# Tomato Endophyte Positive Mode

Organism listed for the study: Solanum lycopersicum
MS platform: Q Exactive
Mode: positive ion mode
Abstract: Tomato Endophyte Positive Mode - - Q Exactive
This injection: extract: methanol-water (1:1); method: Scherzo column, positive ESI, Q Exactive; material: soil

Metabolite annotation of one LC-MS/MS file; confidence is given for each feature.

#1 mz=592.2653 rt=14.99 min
{"peaks": {"79.0459": 3,"111.9281": 3,"255.7138": 3,"460.2310": 3,"487.2501": [3, "C29H32FN4O2+ loss of C2HF2N3"],"488.2535": 13,"503.5222": 4,"529.6790": 4,"532.2416": [18, "C29H29F3N7+ loss of C2H4O2"],"533.2556": 24,"592.2654": [100, "C31H33F3N7O2+ (precursor)"]}}
Best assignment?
The ion is best explained as C31H33F3N7O2+.

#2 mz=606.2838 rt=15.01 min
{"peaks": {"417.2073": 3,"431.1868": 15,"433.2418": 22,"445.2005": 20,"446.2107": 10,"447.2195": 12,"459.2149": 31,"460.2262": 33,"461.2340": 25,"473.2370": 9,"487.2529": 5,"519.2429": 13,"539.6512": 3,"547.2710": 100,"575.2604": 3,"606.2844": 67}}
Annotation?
Not annotated.

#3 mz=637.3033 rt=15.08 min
{"peaks": {"407.2238": 9,"421.2379": 6,"422.2477": [3, "C30H32NO+"],"429.2082": 4,"430.2177": 2,"443.2239": 3,"444.2331": [3, "C32H30NO+ loss of C5H11N3O5"],"457.2411": 3,"458.2468": 3,"459.2142": 5,"461.1989": [3, "C29H25N4O2+ loss of C8H16O4"],"472.2286": 2,"473.2354": [13, "C31H29N4O+ loss of C6H12O5"],"475.2100": 4,"476.2226": [3, "C32H30NO3+ loss of C5H11N3O3"],"485.2378": [8, "C25H33N4O6+ loss of C12H8"],"487.2505": 2,"489.2304": [3, "C31H29N4O2+ loss of C6H12O4"],"499.2109": 6,"503.2466": 10,"513.2273": 2,"515.2469": 3,"517.2278": 3,"521.2548": 2,"531.2348": 4,"545.2548": [3, "C34H33N4O3+ loss of C3H8O3"],"549.2892": 6,"559.2720": [60, "C35H35N4O3+ loss of C2H6O3"],"587.2644": [10, "C36H35N4O4+ loss of CH6O2"],"605.2786": [7, "C36H37N4O5+ loss of CH4O"],"619.2933": [47, "C37H39N4O5+ loss of H2O"],"637.3033": [100, "C37H41N4O6+ (precursor)"]}}
Which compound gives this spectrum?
Ion C37H41N4O6+, likely [M+H]+ of C37H40N4O6; structure open. Likely class: Tetrapyrroles and derivatives. Estimated probability 0.95.

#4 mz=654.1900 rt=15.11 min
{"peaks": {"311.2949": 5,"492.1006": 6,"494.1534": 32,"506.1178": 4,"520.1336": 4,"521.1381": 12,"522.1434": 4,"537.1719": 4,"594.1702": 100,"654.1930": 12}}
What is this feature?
No annotation.

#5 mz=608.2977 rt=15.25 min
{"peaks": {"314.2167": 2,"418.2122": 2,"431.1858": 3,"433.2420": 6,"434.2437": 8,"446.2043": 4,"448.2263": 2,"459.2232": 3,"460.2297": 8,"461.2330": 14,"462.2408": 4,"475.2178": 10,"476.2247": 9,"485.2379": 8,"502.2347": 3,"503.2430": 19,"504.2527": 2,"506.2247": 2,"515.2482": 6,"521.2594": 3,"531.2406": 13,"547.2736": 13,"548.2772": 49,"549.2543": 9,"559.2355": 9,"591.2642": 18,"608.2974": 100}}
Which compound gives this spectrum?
No annotation.

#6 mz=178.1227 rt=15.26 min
{"peaks": {"91.0544": [40, "C7H7+ loss of C4H9NO"],"119.0493": [77, "C8H7O+ loss of C3H9N"],"178.1229": [100, "C11H16NO+ (precursor)"]}}
Best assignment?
The ion is C11H16NO+. Estimated probability 1.00.
Chance of each structure for C11H16NO [M]+: trimethyl(phenacyl)azanium, C[N+](C)(C)CC(=O)c1ccccc1 0.28 | (2-formylphenyl)methyl-trimethylazanium, C[N+](C)(C)Cc1ccccc1C=O 0.18 | [(E)-2-(4-hydroxyphenyl)ethenyl]-trimethylazanium, C[N+](C)(C)C=Cc1ccc(O)cc1 0.13 | trimethyl-(4-methylbenzoyl)azanium, Cc1ccc(C(=O)[N+](C)(C)C)cc1 0.05 | other 0.36

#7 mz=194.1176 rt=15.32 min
{"peaks": {"107.0493": [11, "C7H7O+ loss of C4H9NO"],"135.0442": [82, "C8H7O2+ loss of C3H9N"],"194.1179": [100, "C11H16NO2+ (precursor)"]}}
Identity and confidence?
The ion is C11H16NO2+. Estimated probability 0.99.

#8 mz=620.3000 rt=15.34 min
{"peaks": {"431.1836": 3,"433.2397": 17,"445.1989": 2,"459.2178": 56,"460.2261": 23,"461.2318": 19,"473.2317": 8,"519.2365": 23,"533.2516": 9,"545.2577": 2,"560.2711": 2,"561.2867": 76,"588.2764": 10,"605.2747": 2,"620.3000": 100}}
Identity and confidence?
No annotation.
